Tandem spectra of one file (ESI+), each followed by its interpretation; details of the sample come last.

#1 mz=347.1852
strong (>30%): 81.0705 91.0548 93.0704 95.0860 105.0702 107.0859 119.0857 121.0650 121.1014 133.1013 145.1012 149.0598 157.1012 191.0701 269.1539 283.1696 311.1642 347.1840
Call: Composition C20H27O5+; not identified further. Confidence 1.00. Retention time: 9.0 min.
Peaks: m/z 347.1840 C20H27O5+ (precursor); m/z 311.1642 C20H23O3+; m/z 283.1696 C19H23O2+; m/z 269.1539 C18H21O2+; m/z 191.0701 C11H11O3+; m/z 157.1012 C12H13+; m/z 149.0598 C9H9O2+; m/z 121.0650 C8H9O+; m/z 119.0857 C9H11+; m/z 107.0859 C8H11+; m/z 105.0702 C8H9+; m/z 95.0860 C7H11+; m/z 93.0704 C7H9+; m/z 91.0548 C7H7+; m/z 81.0705 C6H9+

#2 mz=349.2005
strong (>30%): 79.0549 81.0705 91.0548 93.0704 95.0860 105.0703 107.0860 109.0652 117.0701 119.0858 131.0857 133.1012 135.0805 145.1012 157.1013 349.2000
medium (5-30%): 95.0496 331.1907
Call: C20H29O5+; most likely C20H28O5 as [M+H]+. No structure assigned. Confidence 0.85. Retention time: 8.8 min.
Peaks: m/z 349.2000 C20H29O5+ (precursor); m/z 331.1907 C20H27O4+; m/z 157.1013 C12H13+; m/z 119.0858 C9H11+; m/z 117.0701 C9H9+; m/z 109.0652 C7H9O+; m/z 107.0860 C8H11+; m/z 105.0703 C8H9+; m/z 95.0860 C7H11+; m/z 95.0496 C6H7O+; m/z 93.0704 C7H9+; m/z 91.0548 C7H7+; m/z 81.0705 C6H9+; m/z 79.0549 C6H7+

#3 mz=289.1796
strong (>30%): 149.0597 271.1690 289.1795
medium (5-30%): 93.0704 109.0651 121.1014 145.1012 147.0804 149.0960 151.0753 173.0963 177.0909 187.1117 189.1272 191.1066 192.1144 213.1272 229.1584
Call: Composition C18H25O3+; not identified further. Confidence 1.00. Retention time: 8.9 min.
Peaks: m/z 289.1795 C18H25O3+ (precursor); m/z 271.1690 C18H23O2+; m/z 229.1584 C16H21O+; m/z 213.1272 C15H17O+; m/z 191.1066 C12H15O2+; m/z 189.1272 C13H17O+; m/z 187.1117 C13H15O+; m/z 177.0909 C11H13O2+; m/z 173.0963 C12H13O+; m/z 151.0753 C9H11O2+; m/z 149.0960 C10H13O+; m/z 149.0597 C9H9O2+; m/z 147.0804 C10H11O+; m/z 109.0651 C7H9O+; m/z 93.0704 C7H9+

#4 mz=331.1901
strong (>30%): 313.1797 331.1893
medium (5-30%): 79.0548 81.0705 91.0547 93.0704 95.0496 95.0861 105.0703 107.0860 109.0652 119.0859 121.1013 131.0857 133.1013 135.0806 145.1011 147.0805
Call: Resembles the [M+H]+ spectrum of 9-hydroxy-1,4a-dimethyl-7-propan-2-yl-2,3,4,9,10,10a-hexahydrophenanthrene-1-carboxylic acid (CC(C)c1ccc2c(c1)C(O)CC1C(C)(C(=O)O)CCCC21C, m/z 317.2111); the precursor differs by +O -H2. (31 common, 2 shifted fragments) Likely C20H26O4, observed as [M+H]+. The formula is firmer than the structure. Retention time: 9.0 min.
Peaks: m/z 331.1893 C20H27O4+ (precursor); m/z 147.0805 C10H11O+; m/z 119.0859 C9H11+; m/z 109.0652 C7H9O+; m/z 107.0860 C8H11+; m/z 105.0703 C8H9+; m/z 95.0861 C7H11+; m/z 95.0496 C6H7O+; m/z 93.0704 C7H9+; m/z 91.0547 C7H7+; m/z 81.0705 C6H9+; m/z 79.0548 C6H7+

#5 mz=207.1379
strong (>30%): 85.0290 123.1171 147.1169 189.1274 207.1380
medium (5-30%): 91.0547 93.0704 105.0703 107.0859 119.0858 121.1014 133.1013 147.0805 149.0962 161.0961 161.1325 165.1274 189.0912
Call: Composition C13H19O2+; not identified further. Confidence 1.00. Retention time: 8.9 min.
Peaks: m/z 207.1380 C13H19O2+ (precursor); m/z 189.1274 C13H17O+; m/z 165.1274 C11H17O+; m/z 161.1325 C12H17+; m/z 161.0961 C11H13O+; m/z 149.0962 C10H13O+; m/z 147.1169 C11H15+; m/z 147.0805 C10H11O+; m/z 123.1171 C9H15+; m/z 119.0858 C9H11+; m/z 107.0859 C8H11+; m/z 105.0703 C8H9+; m/z 93.0704 C7H9+; m/z 91.0547 C7H7+; m/z 85.0290 C4H5O2+

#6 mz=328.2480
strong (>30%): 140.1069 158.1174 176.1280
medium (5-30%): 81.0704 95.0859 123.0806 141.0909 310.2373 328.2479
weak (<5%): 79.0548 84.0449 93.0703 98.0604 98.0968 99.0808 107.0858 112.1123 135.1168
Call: Level 3: C18H33NO4 | [M+H]+ | CC(C)CC1NC(=O)CCCCCCCC(C)OC(=O)CC1O or isomer. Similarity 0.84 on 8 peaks. Retention time: 8.7 min.
Peaks: m/z 328.2479 C18H34NO4+ (precursor); m/z 310.2373 C18H32NO3+; m/z 176.1280 C8H18NO3+; m/z 158.1174 C8H16NO2+; m/z 140.1069 C8H14NO+; m/z 135.1168 C10H15+; m/z 123.0806 C8H11O+; m/z 112.1123 C7H14N+; m/z 107.0858 C8H11+

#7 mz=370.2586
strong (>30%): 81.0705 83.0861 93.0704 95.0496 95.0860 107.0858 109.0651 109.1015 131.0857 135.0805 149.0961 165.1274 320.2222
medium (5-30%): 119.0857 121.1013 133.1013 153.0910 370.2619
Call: Composition C20H36NO5+; not identified further. Confidence 1.00. Retention time: 8.8 min.
Peaks: m/z 370.2619 C20H36NO5+ (precursor); m/z 320.2222 C19H30NO3+; m/z 165.1274 C11H17O+; m/z 153.0910 C9H13O2+; m/z 149.0961 C10H13O+; m/z 119.0857 C9H11+; m/z 109.1015 C8H13+; m/z 109.0651 C7H9O+; m/z 107.0858 C8H11+; m/z 95.0860 C7H11+; m/z 95.0496 C6H7O+; m/z 93.0704 C7H9+; m/z 83.0861 C6H11+; m/z 81.0705 C6H9+

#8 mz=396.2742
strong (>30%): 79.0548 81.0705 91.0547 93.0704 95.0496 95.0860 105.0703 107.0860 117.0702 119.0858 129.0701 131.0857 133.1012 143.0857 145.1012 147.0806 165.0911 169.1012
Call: C22H38NO5+; most likely C22H34O5 as [M+NH4]+. No structure assigned. Confidence 0.87. Retention time: 8.8 min.
Peaks: m/z 169.1012 C13H13+; m/z 165.0911 C10H13O2+; m/z 147.0806 C10H11O+; m/z 143.0857 C11H11+; m/z 129.0701 C10H9+; m/z 119.0858 C9H11+; m/z 117.0702 C9H9+; m/z 107.0860 C8H11+; m/z 105.0703 C8H9+; m/z 95.0860 C7H11+; m/z 95.0496 C6H7O+; m/z 93.0704 C7H9+; m/z 91.0547 C7H7+; m/z 81.0705 C6H9+; m/z 79.0548 C6H7+

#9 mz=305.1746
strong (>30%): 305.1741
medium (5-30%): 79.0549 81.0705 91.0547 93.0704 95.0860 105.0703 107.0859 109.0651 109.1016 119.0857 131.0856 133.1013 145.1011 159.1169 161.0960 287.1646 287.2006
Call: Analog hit: parthenolide | C=C1C(=O)OC2C1CCC(C)=CCCC1(C)OC21 | [M+H]+ | delta +56.0262 | +C3H4O. 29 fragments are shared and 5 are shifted. So [M+H]+ of C18H24O4. The scaffold is a hypothesis. Retention time: 8.9 min.
Peaks: m/z 305.1741 C18H25O4+ (precursor); m/z 287.1646 C18H23O3+; m/z 161.0960 C11H13O+; m/z 159.1169 C12H15+; m/z 119.0857 C9H11+; m/z 109.1016 C8H13+; m/z 109.0651 C7H9O+; m/z 107.0859 C8H11+; m/z 105.0703 C8H9+; m/z 95.0860 C7H11+; m/z 93.0704 C7H9+; m/z 91.0547 C7H7+; m/z 81.0705 C6H9+; m/z 79.0549 C6H7+

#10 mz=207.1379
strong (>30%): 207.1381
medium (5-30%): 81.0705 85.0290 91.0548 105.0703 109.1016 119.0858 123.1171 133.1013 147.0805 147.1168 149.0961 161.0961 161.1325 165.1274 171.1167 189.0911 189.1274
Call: Composition C13H19O2+; not identified further. Confidence 1.00. Retention time: 8.7 min.
Peaks: m/z 207.1381 C13H19O2+ (precursor); m/z 189.1274 C13H17O+; m/z 171.1167 C13H15+; m/z 165.1274 C11H17O+; m/z 161.1325 C12H17+; m/z 161.0961 C11H13O+; m/z 149.0961 C10H13O+; m/z 147.1168 C11H15+; m/z 147.0805 C10H11O+; m/z 123.1171 C9H15+; m/z 119.0858 C9H11+; m/z 109.1016 C8H13+; m/z 105.0703 C8H9+; m/z 91.0548 C7H7+; m/z 85.0290 C4H5O2+; m/z 81.0705 C6H9+

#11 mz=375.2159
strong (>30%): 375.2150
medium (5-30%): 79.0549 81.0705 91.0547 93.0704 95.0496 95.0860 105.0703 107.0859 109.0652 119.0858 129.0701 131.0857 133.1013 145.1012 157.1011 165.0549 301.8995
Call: Composition C22H31O5+; not identified further. Confidence 1.00. Retention time: 8.8 min.
Peaks: m/z 375.2150 C22H31O5+ (precursor); m/z 165.0549 C9H9O3+; m/z 157.1011 C12H13+; m/z 129.0701 C10H9+; m/z 119.0858 C9H11+; m/z 109.0652 C7H9O+; m/z 107.0859 C8H11+; m/z 105.0703 C8H9+; m/z 95.0860 C7H11+; m/z 95.0496 C6H7O+; m/z 93.0704 C7H9+; m/z 91.0547 C7H7+; m/z 81.0705 C6H9+; m/z 79.0549 C6H7+

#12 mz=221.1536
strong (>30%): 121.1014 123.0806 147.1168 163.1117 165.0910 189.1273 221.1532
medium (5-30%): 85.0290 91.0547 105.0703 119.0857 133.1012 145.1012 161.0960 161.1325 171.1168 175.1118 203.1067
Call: Composition C14H21O2+; not identified further. Confidence 1.00. Retention time: 8.9 min.
Peaks: m/z 221.1532 C14H21O2+ (precursor); m/z 189.1273 C13H17O+; m/z 175.1118 C12H15O+; m/z 171.1168 C13H15+; m/z 165.0910 C10H13O2+; m/z 163.1117 C11H15O+; m/z 161.1325 C12H17+; m/z 161.0960 C11H13O+; m/z 147.1168 C11H15+; m/z 123.0806 C8H11O+; m/z 119.0857 C9H11+; m/z 105.0703 C8H9+; m/z 91.0547 C7H7+; m/z 85.0290 C4H5O2+

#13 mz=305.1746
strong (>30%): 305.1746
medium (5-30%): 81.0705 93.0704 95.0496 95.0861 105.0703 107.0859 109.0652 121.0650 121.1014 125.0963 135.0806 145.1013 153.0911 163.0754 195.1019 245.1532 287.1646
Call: Composition C18H25O4+; not identified further. Confidence 1.00. Retention time: 9.0 min.
Peaks: m/z 305.1746 C18H25O4+ (precursor); m/z 287.1646 C18H23O3+; m/z 245.1532 C16H21O2+; m/z 195.1019 C11H15O3+; m/z 163.0754 C10H11O2+; m/z 153.0911 C9H13O2+; m/z 125.0963 C8H13O+; m/z 121.0650 C8H9O+; m/z 109.0652 C7H9O+; m/z 107.0859 C8H11+; m/z 105.0703 C8H9+; m/z 95.0861 C7H11+; m/z 95.0496 C6H7O+; m/z 93.0704 C7H9+; m/z 81.0705 C6H9+

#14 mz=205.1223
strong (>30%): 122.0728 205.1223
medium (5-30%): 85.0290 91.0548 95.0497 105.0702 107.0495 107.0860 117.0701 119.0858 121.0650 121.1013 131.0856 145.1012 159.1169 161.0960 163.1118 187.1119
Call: Composition C13H17O2+; not identified further. Confidence 1.00. Retention time: 8.9 min.
Peaks: m/z 205.1223 C13H17O2+ (precursor); m/z 187.1119 C13H15O+; m/z 163.1118 C11H15O+; m/z 161.0960 C11H13O+; m/z 159.1169 C12H15+; m/z 122.0728 C8H10O+•; m/z 121.0650 C8H9O+; m/z 119.0858 C9H11+; m/z 117.0701 C9H9+; m/z 107.0860 C8H11+; m/z 107.0495 C7H7O+; m/z 105.0702 C8H9+; m/z 95.0497 C6H7O+; m/z 91.0548 C7H7+; m/z 85.0290 C4H5O2+

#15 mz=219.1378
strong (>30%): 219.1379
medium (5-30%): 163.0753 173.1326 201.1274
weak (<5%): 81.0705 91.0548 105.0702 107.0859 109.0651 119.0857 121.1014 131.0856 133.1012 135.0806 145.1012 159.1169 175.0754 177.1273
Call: Composition C14H19O2+; not identified further. Confidence 1.00. Retention time: 8.7 min.
Peaks: m/z 219.1379 C14H19O2+ (precursor); m/z 201.1274 C14H17O+; m/z 177.1273 C12H17O+; m/z 175.0754 C11H11O2+; m/z 173.1326 C13H17+; m/z 163.0753 C10H11O2+; m/z 159.1169 C12H15+; m/z 119.0857 C9H11+; m/z 109.0651 C7H9O+; m/z 107.0859 C8H11+; m/z 105.0702 C8H9+; m/z 91.0548 C7H7+; m/z 81.0705 C6H9+

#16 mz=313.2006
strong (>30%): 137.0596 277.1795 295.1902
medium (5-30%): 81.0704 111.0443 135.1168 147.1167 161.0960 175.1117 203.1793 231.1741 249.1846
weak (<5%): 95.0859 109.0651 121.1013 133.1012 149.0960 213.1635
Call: Composition C17H29O5+; not identified further. Confidence 0.99. Retention time: 8.8 min.
Peaks: m/z 295.1902 C17H27O4+; m/z 277.1795 C17H25O3+; m/z 249.1846 C16H25O2+; m/z 231.1741 C16H23O+; m/z 213.1635 C16H21+; m/z 203.1793 C15H23+; m/z 161.0960 C11H13O+; m/z 149.0960 C10H13O+; m/z 147.1167 C11H15+; m/z 137.0596 C8H9O2+; m/z 135.1168 C10H15+; m/z 111.0443 C6H7O2+; m/z 109.0651 C7H9O+; m/z 95.0859 C7H11+; m/z 81.0704 C6H9+

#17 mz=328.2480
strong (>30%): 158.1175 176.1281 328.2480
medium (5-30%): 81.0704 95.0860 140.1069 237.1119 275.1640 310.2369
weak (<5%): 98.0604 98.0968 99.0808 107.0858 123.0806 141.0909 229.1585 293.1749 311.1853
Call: C18H33NO4, [M+H]+: CC(C)CC1NC(=O)CCCCCCCC(C)OC(=O)CC1O or an isomer (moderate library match). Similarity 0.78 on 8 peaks. Retention time: 8.9 min.
Peaks: m/z 328.2480 C18H34NO4+ (precursor); m/z 310.2369 C18H32NO3+; m/z 176.1281 C8H18NO3+; m/z 158.1175 C8H16NO2+; m/z 140.1069 C8H14NO+; m/z 123.0806 C8H11O+; m/z 107.0858 C8H11+

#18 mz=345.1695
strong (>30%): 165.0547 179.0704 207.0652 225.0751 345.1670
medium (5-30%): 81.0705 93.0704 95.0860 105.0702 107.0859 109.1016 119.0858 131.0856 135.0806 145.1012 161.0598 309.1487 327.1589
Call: Composition C20H25O5+; not identified further. Confidence 1.00. Retention time: 8.7 min.
Peaks: m/z 345.1670 C20H25O5+ (precursor); m/z 327.1589 C20H23O4+; m/z 309.1487 C20H21O3+; m/z 225.0751 C11H13O5+; m/z 207.0652 C11H11O4+; m/z 179.0704 C10H11O3+; m/z 165.0547 C9H9O3+; m/z 161.0598 C10H9O2+; m/z 119.0858 C9H11+; m/z 109.1016 C8H13+; m/z 107.0859 C8H11+; m/z 105.0702 C8H9+; m/z 95.0860 C7H11+; m/z 93.0704 C7H9+; m/z 81.0705 C6H9+

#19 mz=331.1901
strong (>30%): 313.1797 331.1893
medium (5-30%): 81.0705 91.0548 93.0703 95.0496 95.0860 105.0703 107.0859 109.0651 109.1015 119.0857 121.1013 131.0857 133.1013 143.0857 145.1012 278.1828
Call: Level 3: related to the [M+H]+ ion of 4-Androsten-11beta-ol-3,17-dione, CC12CC(O)C3C(CCC4=CC(=O)CCC43C)C1CCC2=O, with +CO (+27.9949 Da). 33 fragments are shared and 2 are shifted. Likely C20H26O4, observed as [M+H]+. The formula is firmer than the structure. Retention time: 8.9 min.
Peaks: m/z 331.1893 C20H27O4+ (precursor); m/z 143.0857 C11H11+; m/z 119.0857 C9H11+; m/z 109.1015 C8H13+; m/z 109.0651 C7H9O+; m/z 107.0859 C8H11+; m/z 105.0703 C8H9+; m/z 95.0860 C7H11+; m/z 95.0496 C6H7O+; m/z 93.0703 C7H9+; m/z 91.0548 C7H7+; m/z 81.0705 C6H9+

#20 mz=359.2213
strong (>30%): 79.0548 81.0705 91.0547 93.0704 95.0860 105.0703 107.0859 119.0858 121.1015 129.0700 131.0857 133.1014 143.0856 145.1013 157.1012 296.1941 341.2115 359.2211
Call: C22H31O4+; most likely C22H30O4 as [M+H]+. No structure assigned. Confidence 0.95. Retention time: 8.9 min.
Ranked candidates for C22H30O4 [M+H]+: Canrenoic acid, CC12CCC(=O)C=C1C=CC1C2CCC2(C)C1CCC2(O)CCC(=O)O, p=24%; 13-epi-13-J4-NeuroP, CCC1C(=O)C=CC1C=CC(O)CC=CCC=CCC=CCCC(=O)O, p=4%; other, p=72%
Peaks: m/z 359.2211 C22H31O4+ (precursor); m/z 341.2115 C22H29O3+; m/z 157.1012 C12H13+; m/z 143.0856 C11H11+; m/z 129.0700 C10H9+; m/z 119.0858 C9H11+; m/z 107.0859 C8H11+; m/z 105.0703 C8H9+; m/z 95.0860 C7H11+; m/z 93.0704 C7H9+; m/z 91.0547 C7H7+; m/z 81.0705 C6H9+; m/z 79.0548 C6H7+

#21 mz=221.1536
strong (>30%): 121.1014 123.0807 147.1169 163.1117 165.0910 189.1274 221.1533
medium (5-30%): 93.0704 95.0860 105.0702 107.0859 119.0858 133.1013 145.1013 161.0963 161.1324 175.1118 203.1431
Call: Composition C14H21O2+; not identified further. Confidence 1.00. Retention time: 9.0 min.
Peaks: m/z 221.1533 C14H21O2+ (precursor); m/z 203.1431 C14H19O+; m/z 189.1274 C13H17O+; m/z 175.1118 C12H15O+; m/z 165.0910 C10H13O2+; m/z 163.1117 C11H15O+; m/z 161.1324 C12H17+; m/z 161.0963 C11H13O+; m/z 147.1169 C11H15+; m/z 123.0807 C8H11O+; m/z 119.0858 C9H11+; m/z 107.0859 C8H11+; m/z 105.0702 C8H9+; m/z 95.0860 C7H11+; m/z 93.0704 C7H9+

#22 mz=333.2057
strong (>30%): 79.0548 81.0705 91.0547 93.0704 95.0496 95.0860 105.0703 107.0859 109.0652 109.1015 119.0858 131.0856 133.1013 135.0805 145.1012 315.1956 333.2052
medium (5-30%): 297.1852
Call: Composition C20H29O4+; not identified further. Confidence 1.00. Retention time: 9.0 min.
Peaks: m/z 333.2052 C20H29O4+ (precursor); m/z 315.1956 C20H27O3+; m/z 297.1852 C20H25O2+; m/z 119.0858 C9H11+; m/z 109.1015 C8H13+; m/z 109.0652 C7H9O+; m/z 107.0859 C8H11+; m/z 105.0703 C8H9+; m/z 95.0860 C7H11+; m/z 95.0496 C6H7O+; m/z 93.0704 C7H9+; m/z 91.0547 C7H7+; m/z 81.0705 C6H9+; m/z 79.0548 C6H7+

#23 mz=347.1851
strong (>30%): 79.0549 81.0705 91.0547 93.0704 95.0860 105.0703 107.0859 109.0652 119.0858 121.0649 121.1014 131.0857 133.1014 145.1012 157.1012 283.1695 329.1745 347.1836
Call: Composition C20H27O5+; not identified further. Confidence 0.99. Retention time: 8.9 min.
Peaks: m/z 347.1836 C20H27O5+ (precursor); m/z 329.1745 C20H25O4+; m/z 283.1695 C19H23O2+; m/z 157.1012 C12H13+; m/z 121.0649 C8H9O+; m/z 119.0858 C9H11+; m/z 109.0652 C7H9O+; m/z 107.0859 C8H11+; m/z 105.0703 C8H9+; m/z 95.0860 C7H11+; m/z 93.0704 C7H9+; m/z 91.0547 C7H7+; m/z 81.0705 C6H9+; m/z 79.0549 C6H7+

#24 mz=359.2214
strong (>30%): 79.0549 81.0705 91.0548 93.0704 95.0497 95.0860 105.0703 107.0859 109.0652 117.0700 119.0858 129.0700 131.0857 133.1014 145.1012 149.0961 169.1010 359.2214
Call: C22H31O4+; most likely C22H30O4 as [M+H]+. No structure assigned. Confidence 0.96. Retention time: 9.0 min.
Ranked candidates for C22H30O4 [M+H]+: Canrenoic acid, CC12CCC(=O)C=C1C=CC1C2CCC2(C)C1CCC2(O)CCC(=O)O, p=24%; 13-epi-13-J4-NeuroP, CCC1C(=O)C=CC1C=CC(O)CC=CCC=CCC=CCCC(=O)O, p=4%; other, p=72%
Peaks: m/z 359.2214 C22H31O4+ (precursor); m/z 169.1010 C13H13+; m/z 149.0961 C10H13O+; m/z 129.0700 C10H9+; m/z 119.0858 C9H11+; m/z 117.0700 C9H9+; m/z 109.0652 C7H9O+; m/z 107.0859 C8H11+; m/z 105.0703 C8H9+; m/z 95.0860 C7H11+; m/z 95.0497 C6H7O+; m/z 93.0704 C7H9+; m/z 91.0548 C7H7+; m/z 81.0705 C6H9+; m/z 79.0549 C6H7+

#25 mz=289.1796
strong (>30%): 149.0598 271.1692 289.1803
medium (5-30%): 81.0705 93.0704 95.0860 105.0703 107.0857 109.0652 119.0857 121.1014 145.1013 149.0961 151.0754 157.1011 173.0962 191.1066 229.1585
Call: C18H25O3+; most likely C18H24O3 as [M+H]+. No structure assigned. Confidence 0.85. Retention time: 9.0 min.
Peaks: m/z 289.1803 C18H25O3+ (precursor); m/z 271.1692 C18H23O2+; m/z 229.1585 C16H21O+; m/z 191.1066 C12H15O2+; m/z 173.0962 C12H13O+; m/z 157.1011 C12H13+; m/z 151.0754 C9H11O2+; m/z 149.0961 C10H13O+; m/z 149.0598 C9H9O2+; m/z 119.0857 C9H11+; m/z 109.0652 C7H9O+; m/z 107.0857 C8H11+; m/z 105.0703 C8H9+; m/z 95.0860 C7H11+; m/z 93.0704 C7H9+; m/z 81.0705 C6H9+

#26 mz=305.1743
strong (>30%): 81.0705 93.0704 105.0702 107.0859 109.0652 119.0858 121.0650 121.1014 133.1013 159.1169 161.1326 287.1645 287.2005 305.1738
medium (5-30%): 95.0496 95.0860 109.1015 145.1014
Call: Composition C18H25O4+; not identified further. Confidence 1.00. Retention time: 8.8 min.
Peaks: m/z 305.1738 C18H25O4+ (precursor); m/z 287.1645 C18H23O3+; m/z 161.1326 C12H17+; m/z 159.1169 C12H15+; m/z 121.0650 C8H9O+; m/z 119.0858 C9H11+; m/z 109.1015 C8H13+; m/z 109.0652 C7H9O+; m/z 107.0859 C8H11+; m/z 105.0702 C8H9+; m/z 95.0860 C7H11+; m/z 95.0496 C6H7O+; m/z 93.0704 C7H9+; m/z 81.0705 C6H9+

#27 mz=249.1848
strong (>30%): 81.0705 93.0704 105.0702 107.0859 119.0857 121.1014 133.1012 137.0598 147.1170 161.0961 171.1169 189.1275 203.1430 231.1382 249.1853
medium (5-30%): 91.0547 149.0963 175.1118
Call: Composition C16H25O2+; not identified further. Confidence 1.00. Retention time: 8.9 min.
Peaks: m/z 249.1853 C16H25O2+ (precursor); m/z 203.1430 C14H19O+; m/z 189.1275 C13H17O+; m/z 175.1118 C12H15O+; m/z 171.1169 C13H15+; m/z 161.0961 C11H13O+; m/z 149.0963 C10H13O+; m/z 147.1170 C11H15+; m/z 137.0598 C8H9O2+; m/z 119.0857 C9H11+; m/z 107.0859 C8H11+; m/z 105.0702 C8H9+; m/z 93.0704 C7H9+; m/z 91.0547 C7H7+; m/z 81.0705 C6H9+

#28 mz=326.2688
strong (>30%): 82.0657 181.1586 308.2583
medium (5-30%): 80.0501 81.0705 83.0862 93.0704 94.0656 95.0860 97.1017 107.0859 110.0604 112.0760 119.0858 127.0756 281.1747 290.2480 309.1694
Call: Composition C19H36NO3+; not identified further. Confidence 0.99. Retention time: 9.0 min.
Peaks: m/z 308.2583 C19H34NO2+; m/z 290.2480 C19H32NO+; m/z 181.1586 C12H21O+; m/z 127.0756 C7H11O2+; m/z 119.0858 C9H11+; m/z 112.0760 C6H10NO+; m/z 110.0604 C6H8NO+; m/z 107.0859 C8H11+; m/z 97.1017 C7H13+; m/z 95.0860 C7H11+; m/z 94.0656 C6H8N+; m/z 93.0704 C7H9+; m/z 83.0862 C6H11+; m/z 82.0657 C5H8N+; m/z 81.0705 C6H9+; m/z 80.0501 C5H6N+

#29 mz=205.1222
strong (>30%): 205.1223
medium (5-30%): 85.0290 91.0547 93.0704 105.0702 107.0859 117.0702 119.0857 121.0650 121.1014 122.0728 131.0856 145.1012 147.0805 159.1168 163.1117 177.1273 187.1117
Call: Composition C13H17O2+; not identified further. Confidence 0.99. Retention time: 9.0 min.
Peaks: m/z 205.1223 C13H17O2+ (precursor); m/z 187.1117 C13H15O+; m/z 177.1273 C12H17O+; m/z 163.1117 C11H15O+; m/z 159.1168 C12H15+; m/z 147.0805 C10H11O+; m/z 122.0728 C8H10O+•; m/z 121.0650 C8H9O+; m/z 119.0857 C9H11+; m/z 117.0702 C9H9+; m/z 107.0859 C8H11+; m/z 105.0702 C8H9+; m/z 93.0704 C7H9+; m/z 91.0547 C7H7+; m/z 85.0290 C4H5O2+

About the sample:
Source given for the study: environmental samples
Acquired on: Q Exactive
Preparation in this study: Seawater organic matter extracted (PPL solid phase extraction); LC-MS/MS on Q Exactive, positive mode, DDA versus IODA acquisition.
Method: IODA acquisition, positive mode
Material: seawater dissolved organic matter
Project: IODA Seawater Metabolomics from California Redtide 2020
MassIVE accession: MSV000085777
